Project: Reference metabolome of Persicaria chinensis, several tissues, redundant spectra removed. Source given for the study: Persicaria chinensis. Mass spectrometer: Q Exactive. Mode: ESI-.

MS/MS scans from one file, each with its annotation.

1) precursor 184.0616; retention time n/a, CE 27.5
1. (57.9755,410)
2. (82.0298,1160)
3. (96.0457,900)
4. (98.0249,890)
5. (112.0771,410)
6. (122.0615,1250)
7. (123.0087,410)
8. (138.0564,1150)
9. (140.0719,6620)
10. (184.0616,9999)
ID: Ion formula C8H10NO4-; adduct and structure open. Likely class: Carboxylic acids and derivatives. Estimated probability 1.00.
Peak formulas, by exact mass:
82.0298 = C4H4NO- (C4H6O3 lost)
96.0457 = C5H6NO- (C3H4O3 lost)
98.0249 = C4H4NO2- (C4H6O2 lost)
112.0771 = C6H10NO- (C2O3 lost)
122.0615 = C7H8NO- (CH2O3 lost)
138.0564 = C7H8NO2- (CH2O2 lost)
140.0719 = C7H10NO2- (CO2 lost)
184.0616 = C8H10NO4- (precursor)

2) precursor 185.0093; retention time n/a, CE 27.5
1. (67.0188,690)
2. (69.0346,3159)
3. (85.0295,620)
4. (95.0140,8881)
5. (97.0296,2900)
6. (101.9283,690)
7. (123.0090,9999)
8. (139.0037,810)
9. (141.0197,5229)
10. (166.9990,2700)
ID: Ion formula C7H5O6-; adduct and structure open. Estimated probability 1.00.
Peak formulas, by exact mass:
67.0188 = C4H3O- (C3H2O5 lost)
69.0346 = C4H5O- (C3O5 lost)
85.0295 = C4H5O2- (C3O4 lost)
95.0140 = C5H3O2- (C2H2O4 lost)
97.0296 = C5H5O2- (C2O4 lost)
141.0197 = C6H5O4- (CO2 lost)

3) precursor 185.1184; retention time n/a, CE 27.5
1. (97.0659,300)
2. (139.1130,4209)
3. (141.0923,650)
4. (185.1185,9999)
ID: Ion formula C10H17O3-; adduct and structure open. Estimated probability 1.00.
Peak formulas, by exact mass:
97.0659 = C6H9O- (C4H8O2 lost)
139.1130 = C9H15O- (CH2O2 lost)
141.0923 = C8H13O2- (C2H4O lost)
185.1185 = C10H17O3- (precursor)

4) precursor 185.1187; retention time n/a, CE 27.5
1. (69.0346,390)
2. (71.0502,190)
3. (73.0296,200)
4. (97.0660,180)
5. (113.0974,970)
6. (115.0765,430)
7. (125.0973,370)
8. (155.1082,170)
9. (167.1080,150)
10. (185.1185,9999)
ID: Ion formula C10H17O3-; adduct and structure open. Estimated probability 1.00.
Peak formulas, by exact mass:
69.0346 = C4H5O- (C6H12O2 lost)
71.0502 = C4H7O- (C6H10O2 lost)
73.0296 = C3H5O2- (C7H12O lost)
97.0660 = C6H9O- (C4H8O2 lost)
113.0974 = C7H13O- (C3H4O2 lost)
115.0765 = C6H11O2- (C4H6O lost)
125.0973 = C8H13O- (C2H4O2 lost)
155.1082 = C9H15O2- (CH2O lost)
167.1080 = C10H15O2- (H2O lost)
185.1185 = C10H17O3- (precursor)

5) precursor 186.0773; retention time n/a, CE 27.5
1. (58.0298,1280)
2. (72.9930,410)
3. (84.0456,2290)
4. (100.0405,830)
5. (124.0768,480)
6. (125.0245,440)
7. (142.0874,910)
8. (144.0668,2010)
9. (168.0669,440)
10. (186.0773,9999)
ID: Ion formula C8H12NO4-; adduct and structure open. Estimated probability 1.00.
Peak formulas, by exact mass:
58.0298 = C2H4NO- (C6H8O3 lost)
72.9930 = C2HO3- (C6H11NO lost)
84.0456 = C4H6NO- (C4H6O3 lost)
100.0405 = C4H6NO2- (C4H6O2 lost)
124.0768 = C7H10NO- (CH2O3 lost)
125.0245 = C6H5O3- (C2H7NO lost)
142.0874 = C7H12NO2- (CO2 lost)
144.0668 = C6H10NO3- (C2H2O lost)
168.0669 = C8H10NO3- (H2O lost)
186.0773 = C8H12NO4- (precursor)

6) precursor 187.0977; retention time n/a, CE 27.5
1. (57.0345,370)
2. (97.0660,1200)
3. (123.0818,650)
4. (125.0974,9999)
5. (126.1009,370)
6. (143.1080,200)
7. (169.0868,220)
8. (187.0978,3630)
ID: Neutral formula C9H16O4 ([M-H]-); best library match Azelaic acid, SMILES O=C(O)CCCCCCCC(=O)O. Shorthand FA 9:1;O2. Isomers are not excluded.
Peak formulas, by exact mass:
57.0345 = C3H5O- (C6H10O3 lost)
97.0660 = C6H9O- (C3H6O3 lost)
123.0818 = C8H11O- (CH2O2 + H2O lost)
125.0974 = C8H13O- (CH2O3 lost)
143.1080 = C8H15O2- (CO2 lost)
169.0868 = C9H13O3- (H2O lost)
187.0978 = C9H15O4- (precursor)

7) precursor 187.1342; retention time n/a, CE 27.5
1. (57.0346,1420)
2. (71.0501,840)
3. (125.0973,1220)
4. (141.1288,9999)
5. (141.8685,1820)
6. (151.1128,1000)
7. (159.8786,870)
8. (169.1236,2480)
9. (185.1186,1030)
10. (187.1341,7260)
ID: Ion formula C10H19O3-; adduct and structure open. Estimated probability 1.00.
Peak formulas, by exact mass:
57.0346 = C3H5O- (C7H14O2 lost)
71.0501 = C4H7O- (C6H12O2 lost)
125.0973 = C8H13O- (C2H6O2 lost)
141.1288 = C9H17O- (CH2O2 lost)
151.1128 = C10H15O- (2 H2O lost)
169.1236 = C10H17O2- (H2O lost)
187.1341 = C10H19O3- (precursor)

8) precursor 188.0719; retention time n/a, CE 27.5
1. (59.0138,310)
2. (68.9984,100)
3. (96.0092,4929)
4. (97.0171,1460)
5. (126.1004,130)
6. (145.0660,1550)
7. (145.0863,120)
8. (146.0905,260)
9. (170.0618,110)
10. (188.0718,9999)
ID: Ion formula C11H10NO2-; adduct and structure open. Estimated probability 1.00.
Peak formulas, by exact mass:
59.0138 = C2H3O2- (C9H7N lost)
96.0092 = C4H2NO2- (C7H8 lost)
97.0171 = C4H3NO2-•
145.0660 = C10H9O- (HNCO lost)
188.0718 = C11H10NO2- (precursor)

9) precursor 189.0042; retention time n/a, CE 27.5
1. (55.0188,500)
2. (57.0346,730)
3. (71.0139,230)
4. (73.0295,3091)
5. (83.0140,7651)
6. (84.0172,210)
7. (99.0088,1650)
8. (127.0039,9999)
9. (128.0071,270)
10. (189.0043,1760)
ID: Ion C6H5O7-, likely [M-H]- of C6H6O7; structure open. Likely class: Carboxylic acids and derivatives. Estimated probability 1.00.
Peak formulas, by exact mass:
55.0188 = C3H3O- (C3H2O6 lost)
57.0346 = C3H5O- (C3O6 lost)
73.0295 = C3H5O2- (C3O5 lost)
83.0140 = C4H3O2- (C2H2O5 lost)
99.0088 = C4H3O3- (C2H2O4 lost)
127.0039 = C5H3O4- (CH2O3 lost)
189.0043 = C6H5O7- (precursor)
Candidates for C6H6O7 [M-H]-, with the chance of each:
Hydroxycitric acid lactone, O=C1CC(O)(C(=O)O)C(C(=O)O)O1: 0.19
2-hydroxy-5-oxooxolane-2,3-dicarboxylic acid, O=C1CC(C(=O)O)C(O)(C(=O)O)O1: 0.06
not listed: 0.75

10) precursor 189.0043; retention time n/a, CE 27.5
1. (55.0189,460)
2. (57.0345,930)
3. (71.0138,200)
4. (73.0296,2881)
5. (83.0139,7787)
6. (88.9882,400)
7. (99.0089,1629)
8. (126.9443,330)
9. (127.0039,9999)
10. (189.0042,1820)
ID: Ion C6H5O7-, likely [M-H]- of C6H6O7; structure open. Estimated probability 1.00.
Peak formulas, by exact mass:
55.0189 = C3H3O- (C3H2O6 lost)
57.0345 = C3H5O- (C3O6 lost)
73.0296 = C3H5O2- (C3O5 lost)
83.0139 = C4H3O2- (C2H2O5 lost)
88.9882 = C2HO4- (C4H4O3 lost)
99.0089 = C4H3O3- (C2H2O4 lost)
127.0039 = C5H3O4- (CH2O3 lost)
189.0042 = C6H5O7- (precursor)
Candidates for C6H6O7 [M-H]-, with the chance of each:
Hydroxycitric acid lactone, O=C1CC(O)(C(=O)O)C(C(=O)O)O1: 0.19
2-hydroxy-5-oxooxolane-2,3-dicarboxylic acid, O=C1CC(C(=O)O)C(O)(C(=O)O)O1: 0.06
not listed: 0.75

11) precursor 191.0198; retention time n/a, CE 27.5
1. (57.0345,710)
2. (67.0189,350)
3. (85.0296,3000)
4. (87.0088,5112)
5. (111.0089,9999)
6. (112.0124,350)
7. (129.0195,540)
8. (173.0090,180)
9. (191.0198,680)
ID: Neutral formula C6H8O7 ([M-H]-); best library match Citric acid, SMILES C(C(=O)O)C(O)(CC(=O)O)C(=O)O.
Peak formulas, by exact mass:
57.0345 = C3H5O- (C3H2O6 lost)
85.0296 = C4H5O2- (C2H2O5 lost)
87.0088 = C3H3O3- (C3H4O4 lost)
111.0089 = C5H3O3- (CH4O4 lost)
129.0195 = C5H5O4- (CH2O3 lost)
173.0090 = C6H5O6- (H2O lost)
191.0198 = C6H7O7- (precursor)

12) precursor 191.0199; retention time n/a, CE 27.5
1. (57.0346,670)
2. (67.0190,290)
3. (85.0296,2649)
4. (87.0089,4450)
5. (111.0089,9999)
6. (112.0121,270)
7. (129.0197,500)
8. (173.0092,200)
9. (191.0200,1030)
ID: C6H8O7, seen as [M-H]-. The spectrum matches Citric acid, OC(CC(=O)O)(CC(=O)O)C(=O)O (MSI level 2).
Peak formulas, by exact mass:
57.0346 = C3H5O- (C3H2O6 lost)
85.0296 = C4H5O2- (C2H2O5 lost)
87.0089 = C3H3O3- (C3H4O4 lost)
111.0089 = C5H3O3- (CH4O4 lost)
129.0197 = C5H5O4- (CH2O3 lost)
173.0092 = C6H5O6- (H2O lost)
191.0200 = C6H7O7- (precursor)

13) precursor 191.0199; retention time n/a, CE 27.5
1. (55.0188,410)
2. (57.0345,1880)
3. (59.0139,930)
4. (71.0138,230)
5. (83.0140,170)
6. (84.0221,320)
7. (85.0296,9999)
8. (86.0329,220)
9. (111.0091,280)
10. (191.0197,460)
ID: Ion C6H7O7-, likely [M-H]- of C6H8O7; structure open. Estimated probability 0.94.
Peak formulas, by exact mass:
55.0188 = C3H3O- (C3H4O6 lost)
57.0345 = C3H5O- (C3H2O6 lost)
59.0139 = C2H3O2- (C4H4O5 lost)
85.0296 = C4H5O2- (C2H2O5 lost)
191.0197 = C6H7O7- (precursor)
Candidates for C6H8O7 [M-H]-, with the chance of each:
Citric acid, O=C(O)CC(O)(CC(=O)O)C(=O)O: 0.21
galactaro-1,5-lactone, O=C1OC(C(=O)O)C(O)C(O)C1O: 0.21
Glucaro-1,4-lactone, O=C1OC(C(O)C(=O)O)C(O)C1O: 0.18
2,3,4,5-tetrahydroxy-6-oxohex-2-enoic acid, O=CC(O)C(O)C(O)=C(O)C(=O)O: 0.07
not listed: 0.33

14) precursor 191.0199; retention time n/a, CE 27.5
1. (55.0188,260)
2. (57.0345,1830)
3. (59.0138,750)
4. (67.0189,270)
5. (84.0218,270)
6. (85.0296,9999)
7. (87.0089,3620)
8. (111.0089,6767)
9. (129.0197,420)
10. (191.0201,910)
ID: Ion C6H7O7-, likely [M-H]- of C6H8O7; structure open. Estimated probability 0.98.
Peak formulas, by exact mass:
57.0345 = C3H5O- (C3H2O6 lost)
59.0138 = C2H3O2- (C4H4O5 lost)
85.0296 = C4H5O2- (C2H2O5 lost)
87.0089 = C3H3O3- (C3H4O4 lost)
111.0089 = C5H3O3- (CH4O4 lost)
129.0197 = C5H5O4- (CH2O3 lost)
191.0201 = C6H7O7- (precursor)
Candidates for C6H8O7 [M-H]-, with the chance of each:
Citric acid, O=C(O)CC(O)(CC(=O)O)C(=O)O: 0.21
galactaro-1,5-lactone, O=C1OC(C(=O)O)C(O)C(O)C1O: 0.21
Glucaro-1,4-lactone, O=C1OC(C(O)C(=O)O)C(O)C1O: 0.18
2,3,4,5-tetrahydroxy-6-oxohex-2-enoic acid, O=CC(O)C(O)C(O)=C(O)C(=O)O: 0.07
not listed: 0.33

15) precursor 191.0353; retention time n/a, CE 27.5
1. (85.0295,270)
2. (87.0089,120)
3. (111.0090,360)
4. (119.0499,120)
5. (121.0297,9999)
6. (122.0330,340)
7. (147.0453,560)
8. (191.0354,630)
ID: Ion C10H7O4-, likely [M-H]- of C10H8O4; structure open. Estimated probability 0.96.
Peak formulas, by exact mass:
121.0297 = C7H5O2- (C3H2O2 lost)
147.0453 = C9H7O2- (CO2 lost)
191.0354 = C10H7O4- (precursor)

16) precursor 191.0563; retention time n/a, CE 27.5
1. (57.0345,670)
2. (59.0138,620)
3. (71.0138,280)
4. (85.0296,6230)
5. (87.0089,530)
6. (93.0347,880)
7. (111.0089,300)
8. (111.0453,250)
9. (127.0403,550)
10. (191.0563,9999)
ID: Level 2: Quinic acid | C7H12O6 | [M-H]- | O=C(O)C1(O)CC(O)C(O)C(O)C1 A positional isomer or stereoisomer could give the same spectrum. (Organic oxygen compounds / Organooxygen compounds).
Peak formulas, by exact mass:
57.0345 = C3H5O- (C4H6O5 lost)
59.0138 = C2H3O2- acetate or sugar cross-ring ion
71.0138 = C3H3O2- (C4H8O4 lost)
85.0296 = C4H5O2- (C3H6O4 lost)
87.0089 = C3H3O3- (C4H8O3 lost)
93.0347 = C6H5O- (CH6O5 lost)
111.0453 = C6H7O2- (CH4O4 lost)
127.0403 = C6H7O3- (CH2O2 + H2O lost)
191.0563 = C7H11O6- (precursor)

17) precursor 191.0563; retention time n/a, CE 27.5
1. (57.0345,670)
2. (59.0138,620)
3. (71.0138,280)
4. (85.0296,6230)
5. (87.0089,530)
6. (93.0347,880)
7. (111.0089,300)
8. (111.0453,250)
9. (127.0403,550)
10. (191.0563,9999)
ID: Level 2: Quinic acid | C7H12O6 | [M-H]- | O=C(O)C1(O)CC(O)C(O)C(O)C1 Isomers are not excluded. Compound class: Organic oxygen compounds > Organooxygen compounds.
Peak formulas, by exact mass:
57.0345 = C3H5O- (C4H6O5 lost)
59.0138 = C2H3O2- acetate or sugar cross-ring ion
71.0138 = C3H3O2- (C4H8O4 lost)
85.0296 = C4H5O2- (C3H6O4 lost)
87.0089 = C3H3O3- (C4H8O3 lost)
93.0347 = C6H5O- (CH6O5 lost)
111.0453 = C6H7O2- (CH4O4 lost)
127.0403 = C6H7O3- (CH2O2 + H2O lost)
191.0563 = C7H11O6- (precursor)

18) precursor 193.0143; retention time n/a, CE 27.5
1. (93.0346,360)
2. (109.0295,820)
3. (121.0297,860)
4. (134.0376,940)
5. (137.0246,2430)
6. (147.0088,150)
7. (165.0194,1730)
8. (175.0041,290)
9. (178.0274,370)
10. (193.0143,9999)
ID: Ion formula C9H5O5-; adduct and structure open. Estimated probability 1.00.
Peak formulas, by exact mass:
93.0346 = C6H5O- (C3O4 lost)
109.0295 = C6H5O2- (C3O3 lost)
121.0297 = C7H5O2- (C2O3 lost)
137.0246 = C7H5O3- (C2O2 lost)
165.0194 = C8H5O4- (CO lost)
193.0143 = C9H5O5- (precursor)

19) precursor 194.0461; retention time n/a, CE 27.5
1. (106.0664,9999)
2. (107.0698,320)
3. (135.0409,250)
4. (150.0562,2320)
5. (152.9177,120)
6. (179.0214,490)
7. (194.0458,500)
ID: Ion C9H8NO4-, likely [M-H]- of C9H9NO4; structure open. Estimated probability 0.96.
Peak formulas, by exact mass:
106.0664 = C7H8N- (C2O4 lost)
150.0562 = C8H8NO2- (CO2 lost)
194.0458 = C9H8NO4- (precursor)

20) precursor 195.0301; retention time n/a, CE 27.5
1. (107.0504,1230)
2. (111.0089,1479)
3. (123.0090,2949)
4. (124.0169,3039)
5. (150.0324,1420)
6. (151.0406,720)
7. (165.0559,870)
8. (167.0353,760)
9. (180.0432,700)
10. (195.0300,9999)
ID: Ion formula C9H7O5-; adduct and structure open. Estimated probability 1.00.
Peak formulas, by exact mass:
107.0504 = C7H7O- (C2O4 lost)
111.0089 = C5H3O3- (C4H4O2 lost)
124.0169 = C6H4O3-•
150.0324 = C8H6O3-•
151.0406 = C8H7O3- (CO2 lost)
167.0353 = C8H7O4- (CO lost)
195.0300 = C9H7O5- (precursor)

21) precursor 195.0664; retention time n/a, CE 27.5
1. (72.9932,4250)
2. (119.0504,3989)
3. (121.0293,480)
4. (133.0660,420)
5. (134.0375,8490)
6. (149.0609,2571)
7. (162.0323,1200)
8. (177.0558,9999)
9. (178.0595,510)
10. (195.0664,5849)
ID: Ion formula C10H11O4-; adduct and structure open. Likely class: Phenylpropanoic acids. Estimated probability 1.00.
Peak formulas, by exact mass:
72.9932 = C2HO3- (C8H10O lost)
119.0504 = C8H7O- (C2H4O3 lost)
121.0293 = C7H5O2- (C3H6O2 lost)
133.0660 = C9H9O- (CH2O3 lost)
134.0375 = C8H6O2-•
149.0609 = C9H9O2- (CH2O2 lost)
162.0323 = C9H6O3-•
177.0558 = C10H9O3- (H2O lost)
195.0664 = C10H11O4- (precursor)

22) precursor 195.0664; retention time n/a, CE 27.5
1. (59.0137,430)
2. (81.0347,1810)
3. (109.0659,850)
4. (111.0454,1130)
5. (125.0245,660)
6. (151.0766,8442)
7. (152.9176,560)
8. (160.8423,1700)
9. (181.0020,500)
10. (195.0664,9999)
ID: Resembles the [M-H]- spectrum of phlorisovalerophenone (CC(C)CC(=O)c1c(O)cc(O)cc1O, m/z 209.0819); the precursor differs by -CH2. 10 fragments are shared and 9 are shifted. So [M-H]- of C10H12O4. Reads as one CH2 fewer (demethylated form or lower homolog). Treat the relationship as a lead only.
Peak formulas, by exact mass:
59.0137 = C2H3O2- (C8H8O2 lost)
81.0347 = C5H5O- (C5H6O3 lost)
109.0659 = C7H9O- (C3H2O3 lost)
111.0454 = C6H7O2- (C4H4O2 lost)
125.0245 = C6H5O3- (C4H6O lost)
151.0766 = C9H11O2- (CO2 lost)
195.0664 = C10H11O4- (precursor)

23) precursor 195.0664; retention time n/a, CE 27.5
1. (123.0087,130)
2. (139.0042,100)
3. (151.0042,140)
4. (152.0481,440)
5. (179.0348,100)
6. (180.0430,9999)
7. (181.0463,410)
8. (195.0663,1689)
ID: Ion formula C10H11O4-; adduct and structure open. Estimated probability 1.00.
Peak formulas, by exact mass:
180.0430 = C9H8O4-•
195.0663 = C10H11O4- (precursor)

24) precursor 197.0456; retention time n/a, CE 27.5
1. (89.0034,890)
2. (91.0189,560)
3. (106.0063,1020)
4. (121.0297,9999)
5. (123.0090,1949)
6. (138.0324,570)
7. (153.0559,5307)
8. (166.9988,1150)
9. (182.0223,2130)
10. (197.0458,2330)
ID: C9H10O5, seen as [M-H]-. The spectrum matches Syringic acid, COc1cc(C(=O)O)cc(OC)c1O (MSI level 2). Stereochemistry is not determined. (Benzenoids / Benzene and substituted derivatives).
Peak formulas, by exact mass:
121.0297 = C7H5O2- (C2H4O3 lost)
153.0559 = C8H9O3- (CO2 lost)
182.0223 = C8H6O5-•
197.0458 = C9H9O5- (precursor)

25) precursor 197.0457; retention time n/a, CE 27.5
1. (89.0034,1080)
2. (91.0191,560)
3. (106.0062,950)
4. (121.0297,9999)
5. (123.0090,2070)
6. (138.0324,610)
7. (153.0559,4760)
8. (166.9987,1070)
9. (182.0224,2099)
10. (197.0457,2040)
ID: Putatively Syringic acid (C9H10O5, [M-H]-): COc1cc(C(=O)O)cc(OC)c1O A positional isomer or stereoisomer could give the same spectrum.
Peak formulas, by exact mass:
121.0297 = C7H5O2- (C2H4O3 lost)
153.0559 = C8H9O3- (CO2 lost)
182.0224 = C8H6O5-•
197.0457 = C9H9O5- (precursor)

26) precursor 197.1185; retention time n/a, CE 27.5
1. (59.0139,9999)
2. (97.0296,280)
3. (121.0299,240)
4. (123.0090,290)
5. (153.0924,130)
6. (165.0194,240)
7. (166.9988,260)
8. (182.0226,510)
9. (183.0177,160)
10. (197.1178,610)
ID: Ion formula C11H17O3-; adduct and structure open. Estimated probability 0.99.
Peak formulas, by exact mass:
59.0139 = C2H3O2- (C9H14O lost)
197.1178 = C11H17O3- (precursor)

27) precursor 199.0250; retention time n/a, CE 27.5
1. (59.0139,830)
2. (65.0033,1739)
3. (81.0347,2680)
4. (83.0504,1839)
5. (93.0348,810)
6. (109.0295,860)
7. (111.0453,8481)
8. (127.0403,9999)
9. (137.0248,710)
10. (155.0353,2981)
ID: Ion C8H7O6-, likely [M-H]- of C8H8O6; structure open. Estimated probability 0.97.
Peak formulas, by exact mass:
59.0139 = C2H3O2- (C6H4O4 lost)
65.0033 = C4HO- (C4H6O5 lost)
81.0347 = C5H5O- (C3H2O5 lost)
83.0504 = C5H7O- (C3O5 lost)
93.0348 = C6H5O- (C2H2O5 lost)
109.0295 = C6H5O2- (C2H2O4 lost)
111.0453 = C6H7O2- (C2O4 lost)
127.0403 = C6H7O3- (C2O3 lost)
137.0248 = C7H5O3- (CH2O3 lost)
155.0353 = C7H7O4- (CO2 lost)

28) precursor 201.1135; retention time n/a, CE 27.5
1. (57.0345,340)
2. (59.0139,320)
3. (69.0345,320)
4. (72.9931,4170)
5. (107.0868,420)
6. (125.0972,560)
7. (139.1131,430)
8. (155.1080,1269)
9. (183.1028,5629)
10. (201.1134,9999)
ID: Ion formula C10H17O4-; adduct and structure open. Estimated probability 1.00.
Peak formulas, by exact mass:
57.0345 = C3H5O- (C7H12O3 lost)
59.0139 = C2H3O2- (C8H14O2 lost)
69.0345 = C4H5O- (C6H12O3 lost)
72.9931 = C2HO3- (C8H16O lost)
107.0868 = C8H11- (C2H6O4 lost)
125.0972 = C8H13O- (C2H4O3 lost)
139.1131 = C9H15O- (CH2O3 lost)
155.1080 = C9H15O2- (CH2O2 lost)
183.1028 = C10H15O3- (H2O lost)
201.1134 = C10H17O4- (precursor)

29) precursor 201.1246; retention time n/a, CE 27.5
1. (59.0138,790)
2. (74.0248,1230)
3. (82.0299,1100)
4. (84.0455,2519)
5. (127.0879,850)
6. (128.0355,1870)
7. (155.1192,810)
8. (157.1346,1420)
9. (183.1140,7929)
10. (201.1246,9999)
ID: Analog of Theanine (CCNC(=O)CCC(N)C(=O)O); mass difference +28.0313, +C2H4. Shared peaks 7, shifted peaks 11. So [M-H]- of C9H18N2O3.
Peak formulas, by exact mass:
74.0248 = C2H4NO2- (C7H13NO lost)
82.0299 = C4H4NO- (C5H13NO2 lost)
84.0455 = C4H6NO- (C5H11NO2 lost)
127.0879 = C6H11N2O- (C3H6O2 lost)
128.0355 = C5H6NO3- (C4H11N lost)
155.1192 = C8H15N2O- (CH2O2 lost)
157.1346 = C8H17N2O- (CO2 lost)
183.1140 = C9H15N2O2- (H2O lost)
201.1246 = C9H17N2O3- (precursor)

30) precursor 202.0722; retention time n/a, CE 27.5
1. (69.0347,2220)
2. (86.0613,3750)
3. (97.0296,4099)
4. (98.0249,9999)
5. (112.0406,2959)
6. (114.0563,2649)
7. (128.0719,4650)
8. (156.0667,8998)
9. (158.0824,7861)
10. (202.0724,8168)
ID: Ion formula C8H12NO5-; adduct and structure open. Estimated probability 1.00.
Peak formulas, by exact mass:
69.0347 = C4H5O- (C4H7NO4 lost)
86.0613 = C4H8NO- (C4H4O4 lost)
97.0296 = C5H5O2- (C3H7NO3 lost)
98.0249 = C4H4NO2- (C4H8O3 lost)
112.0406 = C5H6NO2- (C3H6O3 lost)
114.0563 = C5H8NO2- (C3H4O3 lost)
128.0719 = C6H10NO2- (C2H2O3 lost)
156.0667 = C7H10NO3- (CH2O2 lost)
158.0824 = C7H12NO3- (CO2 lost)
202.0724 = C8H12NO5- (precursor)

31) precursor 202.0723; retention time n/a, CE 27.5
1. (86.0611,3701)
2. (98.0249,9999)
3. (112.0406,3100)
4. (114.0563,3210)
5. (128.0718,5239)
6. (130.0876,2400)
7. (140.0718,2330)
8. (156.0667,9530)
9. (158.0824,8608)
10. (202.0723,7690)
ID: Ion formula C8H12NO5-; adduct and structure open. Estimated probability 1.00.
Peak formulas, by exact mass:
86.0611 = C4H8NO- (C4H4O4 lost)
98.0249 = C4H4NO2- (C4H8O3 lost)
112.0406 = C5H6NO2- (C3H6O3 lost)
114.0563 = C5H8NO2- (C3H4O3 lost)
128.0718 = C6H10NO2- (C2H2O3 lost)
130.0876 = C6H12NO2- (C2O3 lost)
140.0718 = C7H10NO2- (CH2O3 lost)
156.0667 = C7H10NO3- (CH2O2 lost)
158.0824 = C7H12NO3- (CO2 lost)
202.0723 = C8H12NO5- (precursor)

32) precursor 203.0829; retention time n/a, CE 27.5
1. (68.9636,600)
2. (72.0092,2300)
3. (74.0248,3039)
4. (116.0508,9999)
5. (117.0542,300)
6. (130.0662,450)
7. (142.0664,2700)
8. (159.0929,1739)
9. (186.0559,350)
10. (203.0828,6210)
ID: C11H12N2O2, seen as [M-H]-. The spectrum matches Tryptophan, NC(Cc1c[nH]c2ccccc12)C(=O)O (MSI level 2). Isomers are not excluded.
Peak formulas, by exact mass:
72.0092 = C2H2NO2- (C9H9N lost)
74.0248 = C2H4NO2- glycinate
116.0508 = C8H6N- from *c1c[nH]c2ccccc12
130.0662 = C9H8N- from *Cc1c[nH]c2ccccc12
142.0664 = C10H8N- (CH3NO2 lost)
159.0929 = C10H11N2- (CO2 lost)
186.0559 = C11H8NO2- (NH3 lost)
203.0828 = C11H11N2O2- (precursor)

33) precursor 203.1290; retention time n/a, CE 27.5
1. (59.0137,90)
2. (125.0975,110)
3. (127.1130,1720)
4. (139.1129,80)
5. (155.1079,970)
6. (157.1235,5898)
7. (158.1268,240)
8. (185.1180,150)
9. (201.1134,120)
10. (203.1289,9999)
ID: Ion formula C10H19O4-; adduct and structure open. Estimated probability 1.00.
Peak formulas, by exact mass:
127.1130 = C8H15O- (C2H4O3 lost)
155.1079 = C9H15O2- (CH4O2 lost)
157.1235 = C9H17O2- (CH2O2 lost)
203.1289 = C10H19O4- (precursor)

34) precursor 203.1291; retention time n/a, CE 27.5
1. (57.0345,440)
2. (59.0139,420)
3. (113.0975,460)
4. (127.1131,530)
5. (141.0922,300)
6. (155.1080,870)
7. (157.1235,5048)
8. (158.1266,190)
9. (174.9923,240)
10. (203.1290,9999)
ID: Ion formula C10H19O4-; adduct and structure open. Estimated probability 1.00.
Peak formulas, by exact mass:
57.0345 = C3H5O- (C7H14O3 lost)
59.0139 = C2H3O2- (C8H16O2 lost)
113.0975 = C7H13O- (C3H6O3 lost)
127.1131 = C8H15O- (C2H4O3 lost)
141.0922 = C8H13O2- (C2H6O2 lost)
155.1080 = C9H15O2- (CH4O2 lost)
157.1235 = C9H17O2- (CH2O2 lost)
203.1290 = C10H19O4- (precursor)

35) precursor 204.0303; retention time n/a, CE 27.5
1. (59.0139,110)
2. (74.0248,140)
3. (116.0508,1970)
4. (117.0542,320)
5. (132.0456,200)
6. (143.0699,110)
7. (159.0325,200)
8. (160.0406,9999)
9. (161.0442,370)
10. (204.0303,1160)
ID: Ion C10H6NO4-, likely [M-H]- of C10H7NO4; structure open. Likely class: Quinolines and derivatives. Estimated probability 0.99.
Peak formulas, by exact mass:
116.0508 = C8H6N- (C2O4 lost)
160.0406 = C9H6NO2- (CO2 lost)
204.0303 = C10H6NO4- (precursor)

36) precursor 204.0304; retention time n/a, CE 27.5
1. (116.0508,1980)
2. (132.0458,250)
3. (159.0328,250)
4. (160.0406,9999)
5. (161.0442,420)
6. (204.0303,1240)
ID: Ion C10H6NO4-, likely [M-H]- of C10H7NO4; structure open. Likely class: Quinolines and derivatives. Estimated probability 1.00.
Peak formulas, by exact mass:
116.0508 = C8H6N- (C2O4 lost)
160.0406 = C9H6NO2- (CO2 lost)
204.0303 = C10H6NO4- (precursor)

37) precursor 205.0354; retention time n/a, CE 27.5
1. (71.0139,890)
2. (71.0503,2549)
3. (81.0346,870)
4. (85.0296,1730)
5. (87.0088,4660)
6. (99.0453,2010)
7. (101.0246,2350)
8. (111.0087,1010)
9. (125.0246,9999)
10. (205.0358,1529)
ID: Neutral formula C7H10O7 ([M-H]-); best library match 2-methylcitrate, SMILES CC(C(=O)O)C(O)(CC(=O)O)C(=O)O. Compound class: Carboxylic acids and derivatives.
Peak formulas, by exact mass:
71.0503 = C4H7O- (C3H2O6 lost)
81.0346 = C5H5O- (C2H4O6 lost)
87.0088 = C3H3O3- (C4H6O4 lost)
99.0453 = C5H7O2- (C2H2O5 lost)
101.0246 = C4H5O3- (C3H4O4 lost)
125.0246 = C6H5O3- (CH4O4 lost)
205.0358 = C7H9O7- (precursor)

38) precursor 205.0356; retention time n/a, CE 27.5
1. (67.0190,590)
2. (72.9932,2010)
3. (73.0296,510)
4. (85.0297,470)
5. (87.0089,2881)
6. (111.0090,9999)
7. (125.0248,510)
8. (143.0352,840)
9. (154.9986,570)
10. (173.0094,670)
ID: Ion C7H9O7-, likely [M-H]- of C7H10O7; structure open. Estimated probability 0.99.
Peak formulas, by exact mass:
67.0190 = C4H3O- (C3H6O6 lost)
72.9932 = C2HO3- (C5H8O4 lost)
73.0296 = C3H5O2- (C4H4O5 lost)
85.0297 = C4H5O2- (C3H4O5 lost)
87.0089 = C3H3O3- (C4H6O4 lost)
111.0090 = C5H3O3- (C2H6O4 lost)
125.0248 = C6H5O3- (CH4O4 lost)
143.0352 = C6H7O4- (CH2O3 lost)
173.0094 = C6H5O6- (CH4O lost)
